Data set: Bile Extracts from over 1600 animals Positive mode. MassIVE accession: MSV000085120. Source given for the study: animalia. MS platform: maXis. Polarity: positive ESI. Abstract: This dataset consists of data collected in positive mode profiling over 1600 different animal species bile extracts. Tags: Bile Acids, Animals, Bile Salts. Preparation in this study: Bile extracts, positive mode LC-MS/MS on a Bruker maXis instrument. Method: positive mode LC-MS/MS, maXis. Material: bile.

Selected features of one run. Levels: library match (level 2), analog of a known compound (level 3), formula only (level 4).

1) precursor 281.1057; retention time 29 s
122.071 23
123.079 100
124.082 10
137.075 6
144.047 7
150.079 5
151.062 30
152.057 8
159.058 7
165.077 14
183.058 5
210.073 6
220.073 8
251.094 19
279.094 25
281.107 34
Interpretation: Composition C12H17N4O2S+; not identified further. This ion alone may not settle the call.
Fragment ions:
  281.107 = C12H17N4O2S+ precursor
  251.094 = C11H15N4OS+ loss of CH2O
  183.058 = C8H11N2OS+ loss of C4H6N2O
  165.077 = C7H9N4O+
  159.058 = C6H11N2OS+
  151.062 = C6H7N4O+
  137.075 = C4H13N2OS+
  122.071 = C6H8N3+

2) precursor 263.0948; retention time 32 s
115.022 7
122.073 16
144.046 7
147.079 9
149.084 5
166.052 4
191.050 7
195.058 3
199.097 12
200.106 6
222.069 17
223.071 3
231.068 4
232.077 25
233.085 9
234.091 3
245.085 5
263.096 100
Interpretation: Tentative: Thiochrome (C12H14N4OS, [M+H]+), CC1=C(CCO)SC2=Nc3nc(C)ncc3CN21, or a close isomer.
Fragment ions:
  263.096 = C12H15N4OS+ precursor
  245.085 = C12H13N4S+ loss of H2O
  233.085 = C11H13N4S+ loss of CH2O
  231.068 = C11H11N4S+ loss of CH4O
  222.069 = C10H12N3OS+ loss of C2H3N
  199.097 = C11H11N4+ loss of CH4OS
  195.058 = C9H11N2OS+ loss of C3H4N2
  147.079 = C10H11O+
  115.022 = C5H7OS+

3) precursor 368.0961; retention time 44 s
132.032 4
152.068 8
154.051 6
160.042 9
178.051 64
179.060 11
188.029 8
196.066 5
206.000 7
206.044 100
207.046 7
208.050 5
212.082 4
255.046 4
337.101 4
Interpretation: C16H18NO9+; most likely C16H17NO9 as [M+H]+. No structure assigned.
Fragment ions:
  206.044 = C10H8NO4+
  178.051 = C9H8NO3+
  154.051 = C7H8NO3+
Possible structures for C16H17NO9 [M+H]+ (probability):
  0.14 Xanthurenate-8-O-glucoside, O=C(O)c1cc(O)c2cccc(OC3OC(CO)C(O)C(O)C3O)c2n1
  0.86 not listed

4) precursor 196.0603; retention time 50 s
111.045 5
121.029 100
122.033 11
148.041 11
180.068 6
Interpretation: Composition C9H10NO4+; not identified further.
Fragment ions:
  121.029 = C7H5O2+ loss of C2H5NO2
  111.045 = C6H7O2+ loss of C3H3NO2

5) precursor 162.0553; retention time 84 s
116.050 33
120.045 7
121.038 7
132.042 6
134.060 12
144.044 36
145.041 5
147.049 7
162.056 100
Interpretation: Composition C9H8NO2+; not identified further.
Fragment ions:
  162.056 = C9H8NO2+ precursor
  144.044 = C9H6NO+ loss of H2O
  134.060 = C8H8NO+ loss of CO
  120.045 = C7H6NO+ loss of C2H2O
  116.050 = C8H6N+ loss of CH2O2

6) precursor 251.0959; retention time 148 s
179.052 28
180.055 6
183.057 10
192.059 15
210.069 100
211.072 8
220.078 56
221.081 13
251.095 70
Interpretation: Composition C11H15N4OS+; not identified further.
Fragment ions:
  251.095 = C11H15N4OS+ precursor
  210.069 = C9H12N3OS+ loss of C2H3N
  192.059 = C9H10N3S+ loss of C2H5NO
  183.057 = C8H11N2OS+ loss of C3H4N2

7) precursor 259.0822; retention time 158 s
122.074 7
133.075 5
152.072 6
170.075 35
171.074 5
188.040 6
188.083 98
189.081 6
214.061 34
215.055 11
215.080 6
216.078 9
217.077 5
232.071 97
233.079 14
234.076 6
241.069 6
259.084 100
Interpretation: C12H11N4O3+; most likely C12H10N4O3 as [M+H]+. No structure assigned.
Fragment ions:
  259.084 = C12H11N4O3+ precursor
  232.071 = C11H10N3O3+ loss of HCN
  216.078 = C11H10N3O2+ loss of HNCO
  215.055 = C10H7N4O2+ loss of C2H4O
  214.061 = C11H8N3O2+ loss of CH3NO
  188.083 = C10H10N3O+ loss of C2HNO2
  133.075 = C8H9N2+
Possible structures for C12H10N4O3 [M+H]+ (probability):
  0.30 11-hydroxylumichrome, Cc1cc2nc3[nH]c(=O)[nH]c(=O)c3nc2cc1CO
  0.06 8-(hydroxymethyl)-7-methyl-1H-benzo[g]pteridine-2,4-dione, Cc1cc2nc3c(=O)[nH]c(=O)nc-3[nH]c2cc1CO (in silico)
  0.64 not listed

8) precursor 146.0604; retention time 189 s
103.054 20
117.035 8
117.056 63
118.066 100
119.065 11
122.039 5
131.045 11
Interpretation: Composition C9H8NO+; not identified further.
Fragment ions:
  118.066 = C8H8N+ loss of CO
  103.054 = C8H7+ loss of HNCO

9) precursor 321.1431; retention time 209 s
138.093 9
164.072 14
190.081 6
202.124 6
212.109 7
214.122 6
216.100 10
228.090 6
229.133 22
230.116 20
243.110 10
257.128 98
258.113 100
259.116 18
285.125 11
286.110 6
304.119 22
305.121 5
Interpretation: Composition C16H21N2O5+; not identified further.
Fragment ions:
  304.119 = C16H18NO5+ loss of NH3
  286.110 = C16H16NO4+ loss of H2O + NH3
  285.125 = C16H17N2O3+ loss of 2 H2O
  258.113 = C15H16NO3+ loss of CH5NO2
  257.128 = C15H17N2O2+ loss of CH2O2 + H2O
  230.116 = C14H16NO2+ loss of C2H5NO3
  229.133 = C14H17N2O+ loss of C2H4O4
  216.100 = C13H14NO2+
  214.122 = C14H16NO+
  212.109 = C14H14NO+
  202.124 = C13H16NO+
  164.072 = C9H10NO2+
  138.093 = C8H12NO+

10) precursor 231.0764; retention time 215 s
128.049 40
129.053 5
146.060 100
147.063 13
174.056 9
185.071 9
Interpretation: C12H11N2O3+; most likely C12H10N2O3 as [M+H]+. No structure assigned.
Fragment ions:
  185.071 = C11H9N2O+ loss of CH2O2
  174.056 = C10H8NO2+ loss of C2H3NO
  146.060 = C9H8NO+ loss of C3H3NO2
  128.049 = C9H6N+
Possible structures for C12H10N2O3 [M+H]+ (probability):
  0.48 2-(quinoline-2-carbonylamino)acetic acid, O=C(O)CNC(=O)c1ccc2ccccc2n1
  0.04 2-(isoquinoline-1-carbonylamino)acetic acid, O=C(O)CNC(=O)c1nccc2ccccc12 (in silico)
  0.48 not listed

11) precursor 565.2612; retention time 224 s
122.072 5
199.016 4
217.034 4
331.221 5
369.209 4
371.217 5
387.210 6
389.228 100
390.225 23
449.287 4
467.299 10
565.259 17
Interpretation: C27H42NaO11+; most likely C27H42O11 as [M+Na]+. No structure assigned.
Fragment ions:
  565.259 = C27H42NaO11+ precursor
  389.228 = C21H34NaO5+
  371.217 = C21H32NaO4+
  369.209 = C16H33O9+
Possible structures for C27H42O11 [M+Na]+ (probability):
  0.21 Cortolone-3-glucuronide, CC12CC(OC3OC(C(=O)O)C(O)C(O)C3O)CCC1CCC1C2C(=O)CC2(C)C1CCC2(O)C(O)CO
  0.11 CC12CCC(O)CC1CCC1C2C(O)CC2(C)C1CCC2(O)C(=O)COC1OC(C(=O)O)C(O)C(O)C1O
  0.08 CC12CCC(OC3OC(C(=O)O)C(O)C(O)C3O)CC1CCC1C2C(O)CC2(C)C1CCC2(O)C(=O)CO
  0.05 CC12CC(=O)C(OC3OC(C(=O)O)C(O)C(O)C3O)CC1CCC1C2C(O)CC2(C)C1CCC2(O)CCO
  0.55 not listed

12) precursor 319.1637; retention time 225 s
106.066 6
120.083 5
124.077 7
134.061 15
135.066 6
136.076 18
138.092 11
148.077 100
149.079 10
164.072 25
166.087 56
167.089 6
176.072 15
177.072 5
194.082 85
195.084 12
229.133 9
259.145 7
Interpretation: C17H23N2O4+; most likely C17H22N2O4 as [M+H]+. No structure assigned.
Fragment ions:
  259.145 = C15H19N2O2+ loss of C2H4O2
  229.133 = C14H17N2O+ loss of C3H6O3
  194.082 = C10H12NO3+
  176.072 = C10H10NO2+
  166.087 = C9H12NO2+
  164.072 = C9H10NO2+
  148.077 = C9H10NO+
  138.092 = C8H12NO+
  136.076 = C8H10NO+
  134.061 = C8H8NO+
  124.077 = C7H10NO+
  106.066 = C7H8N+

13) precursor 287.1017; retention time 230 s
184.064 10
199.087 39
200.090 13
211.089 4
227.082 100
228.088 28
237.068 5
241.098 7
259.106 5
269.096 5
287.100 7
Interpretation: Composition C15H15N2O4+; not identified further.
Fragment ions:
  287.100 = C15H15N2O4+ precursor
  259.106 = C14H15N2O3+ loss of CO
  241.098 = C14H13N2O2+ loss of CH2O2
  227.082 = C13H11N2O2+ loss of C2H4O2
  199.087 = C12H11N2O+ loss of C3H4O3

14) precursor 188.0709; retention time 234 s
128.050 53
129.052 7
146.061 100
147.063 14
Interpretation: Composition C11H10NO2+; not identified further.
Fragment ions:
  146.061 = C9H8NO+ loss of C2H2O
  128.050 = C9H6N+ loss of C2H4O2

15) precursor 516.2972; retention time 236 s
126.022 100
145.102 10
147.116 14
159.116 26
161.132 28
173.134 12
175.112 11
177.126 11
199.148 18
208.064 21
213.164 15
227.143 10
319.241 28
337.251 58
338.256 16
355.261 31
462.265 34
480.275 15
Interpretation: [M+H]+, C26H45NO7S, CC(CCC(=O)NCCS(=O)(=O)O)C1CCC2C3C(O)C(O)C4CC(O)CCC4(C)C3CCC12C, taurohyocholic acid [level 2].
Fragment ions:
  480.275 = C26H42NO5S+ loss of 2 H2O
  462.265 = C26H40NO4S+ loss of 3 H2O
  355.261 = C24H35O2+
  337.251 = C24H33O+
  319.241 = C24H31+
  227.143 = C16H19O+
  213.164 = C16H21+
  208.064 = C7H14NO4S+
  199.148 = C15H19+
  177.126 = C12H17O+
  175.112 = C12H15O+
  173.134 = C13H17+
  161.132 = C12H17+
  159.116 = C12H15+
  147.116 = C11H15+
  145.102 = C11H13+
  126.022 = C2H8NO3S+

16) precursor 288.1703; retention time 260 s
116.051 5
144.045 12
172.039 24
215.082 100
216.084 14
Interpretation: C16H22N3O2+; most likely C16H21N3O2 as [M+H]+. No structure assigned. Class: Quinolines and derivatives.
Fragment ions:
  215.082 = C12H11N2O2+ loss of C4H11N
  172.039 = C10H6NO2+
  144.045 = C9H6NO+
  116.051 = C8H6N+
Possible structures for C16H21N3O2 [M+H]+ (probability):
  0.46 N-[2-(diethylamino)ethyl]-2-oxo-1H-quinoline-4-carboxamide, CCN(CC)CCNC(=O)c1cc(=O)[nH]c2ccccc12
  0.54 not listed

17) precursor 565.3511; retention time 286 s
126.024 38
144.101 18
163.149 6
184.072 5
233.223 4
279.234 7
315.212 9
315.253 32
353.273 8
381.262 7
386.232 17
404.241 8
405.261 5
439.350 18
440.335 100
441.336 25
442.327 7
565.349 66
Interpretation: C27H53N2O8S+; most likely C27H52N2O8S as [M+H]+. No structure assigned.
Fragment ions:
  565.349 = C27H53N2O8S+ precursor
  440.335 = C25H46NO5+
  439.350 = C25H47N2O4+
  386.232 = C20H36NO4S+
  315.253 = C18H35O4+
  315.212 = C16H31N2O2S+
  279.234 = C18H31O2+
  233.223 = C12H29N2O2+
  163.149 = C12H19+
  144.101 = C7H14NO2+
Possible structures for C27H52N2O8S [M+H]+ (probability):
  0.22 C[N+](C)(C)CC(CC(=O)[O-])OC(=O)CCCCCCCCCCCCCCCCC(=O)NCCS(=O)(=O)O (in silico)
  0.78 not listed

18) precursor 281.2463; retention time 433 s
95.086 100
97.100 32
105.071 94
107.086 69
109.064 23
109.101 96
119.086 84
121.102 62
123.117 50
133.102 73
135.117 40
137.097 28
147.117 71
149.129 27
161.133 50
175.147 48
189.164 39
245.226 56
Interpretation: Composition C18H33O2+; not identified further.
Fragment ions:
  245.226 = C18H29+ loss of 2 H2O
  147.117 = C11H15+
  137.097 = C9H13O+
  135.117 = C10H15+
  133.102 = C10H13+
  123.117 = C9H15+
  121.102 = C9H13+
  119.086 = C9H11+
  109.101 = C8H13+
  109.064 = C7H9O+
  107.086 = C8H11+
  105.071 = C8H9+
  97.100 = C7H13+
  95.086 = C7H11+

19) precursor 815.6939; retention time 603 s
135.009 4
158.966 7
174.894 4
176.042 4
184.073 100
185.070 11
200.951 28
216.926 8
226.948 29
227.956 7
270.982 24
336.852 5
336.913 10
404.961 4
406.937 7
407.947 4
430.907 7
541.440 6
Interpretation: sphingomyelin; SM 42:1;O2; C47H95N2O6P; [M+H]+.
Fragment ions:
  541.440 = C32H62O4P+
  184.073 = C5H15NO4P+
